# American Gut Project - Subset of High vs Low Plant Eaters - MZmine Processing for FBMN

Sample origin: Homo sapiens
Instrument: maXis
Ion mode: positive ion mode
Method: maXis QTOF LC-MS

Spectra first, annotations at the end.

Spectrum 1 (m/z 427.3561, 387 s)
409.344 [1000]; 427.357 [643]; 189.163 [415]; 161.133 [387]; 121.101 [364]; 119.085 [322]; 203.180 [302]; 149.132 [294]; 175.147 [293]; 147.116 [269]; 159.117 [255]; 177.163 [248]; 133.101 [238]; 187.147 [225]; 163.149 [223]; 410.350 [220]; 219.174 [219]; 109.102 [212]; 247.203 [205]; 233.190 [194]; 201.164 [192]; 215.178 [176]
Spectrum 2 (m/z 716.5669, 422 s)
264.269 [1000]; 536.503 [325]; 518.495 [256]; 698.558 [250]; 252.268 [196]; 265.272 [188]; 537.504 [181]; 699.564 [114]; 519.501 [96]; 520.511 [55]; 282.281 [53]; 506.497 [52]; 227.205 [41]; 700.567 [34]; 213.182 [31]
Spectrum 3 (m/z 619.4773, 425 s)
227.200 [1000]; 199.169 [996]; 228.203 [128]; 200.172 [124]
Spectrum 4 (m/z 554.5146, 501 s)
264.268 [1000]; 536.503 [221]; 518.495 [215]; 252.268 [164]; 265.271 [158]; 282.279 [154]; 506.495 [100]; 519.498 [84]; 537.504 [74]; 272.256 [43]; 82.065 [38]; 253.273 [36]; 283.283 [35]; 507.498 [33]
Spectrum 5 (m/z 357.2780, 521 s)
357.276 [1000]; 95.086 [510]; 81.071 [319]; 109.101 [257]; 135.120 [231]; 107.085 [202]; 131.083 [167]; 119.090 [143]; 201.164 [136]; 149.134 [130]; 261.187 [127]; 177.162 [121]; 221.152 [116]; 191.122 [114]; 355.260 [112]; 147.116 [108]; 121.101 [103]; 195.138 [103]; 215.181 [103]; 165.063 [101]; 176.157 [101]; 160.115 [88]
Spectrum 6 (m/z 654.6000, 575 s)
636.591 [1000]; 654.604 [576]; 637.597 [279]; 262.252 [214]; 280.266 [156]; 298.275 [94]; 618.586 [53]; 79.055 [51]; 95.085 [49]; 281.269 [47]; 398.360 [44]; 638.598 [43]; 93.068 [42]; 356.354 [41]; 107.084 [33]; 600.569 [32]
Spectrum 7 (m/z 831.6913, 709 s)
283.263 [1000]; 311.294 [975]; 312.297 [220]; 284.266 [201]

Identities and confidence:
1 (427.3561): Ion formula C29H47O2+; adduct and structure open. Estimated probability 1.00.
Fragment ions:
427.357: C29H47O2+ (precursor)
409.344: C29H45O+ loss of H2O
247.203: C17H27O+
233.190: C16H25O+
219.174: C15H23O+
215.178: C16H23+
201.164: C15H21+
189.163: C14H21+
187.147: C14H19+
177.163: C13H21+
175.147: C13H19+
163.149: C12H19+
161.133: C12H17+
159.117: C12H15+
149.132: C11H17+
147.116: C11H15+
133.101: C10H13+
121.101: C9H13+
119.085: C9H11+
109.102: C8H13+
2 (716.5669): Likely formula C40H77NO9 ([M+H]+, ion C40H78NO9+). Likely class: Sphingolipids. Estimated probability 0.99.
Fragment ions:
698.558: C40H76NO8+ loss of H2O
537.504: C38H65O+
536.503: C34H66NO3+
264.269: C18H34N+
252.268: C17H34N+
3 (619.4773): Ion formula C34H67O9+; adduct and structure open. Another ion of the same compound would help confirm this. Estimated probability 0.92.
Fragment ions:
227.200: C14H27O2+
199.169: C12H23O2+
4 (554.5146): Likely formula C34H67NO4 ([M+H]+, ion C34H68NO4+). Likely class: Organooxygen compounds.
Fragment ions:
536.503: C34H66NO3+ loss of H2O
506.495: C33H64NO2+ loss of CH4O2
282.279: C18H36NO+
272.256: C16H34NO2+
264.268: C18H34N+
252.268: C17H34N+
5 (357.2780): Ion formula C24H37O2+; adduct and structure open. Estimated probability 1.00.
Fragment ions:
357.276: C24H37O2+ (precursor)
221.152: C14H21O2+
201.164: C15H21+
195.138: C12H19O2+
177.162: C13H21+
147.116: C11H15+
121.101: C9H13+
109.101: C8H13+
107.085: C8H11+
95.086: C7H11+
81.071: C6H9+
6 (654.6000): Likely formula C40H79NO5 ([M+H]+, ion C40H80NO5+). Likely class: Sphingolipids. Estimated probability 0.95.
Fragment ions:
654.604: C40H80NO5+ (precursor)
636.591: C40H78NO4+ loss of H2O
398.360: C24H48NO3+
298.275: C18H36NO2+
262.252: C18H32N+
95.085: C7H11+
79.055: C6H7+
7 (831.6913): Ion formula C48H95O10+; adduct and structure open. Another ion of the same compound would help confirm this. Estimated probability 0.91.
Fragment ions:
311.294: C20H39O2+
283.263: C18H35O2+
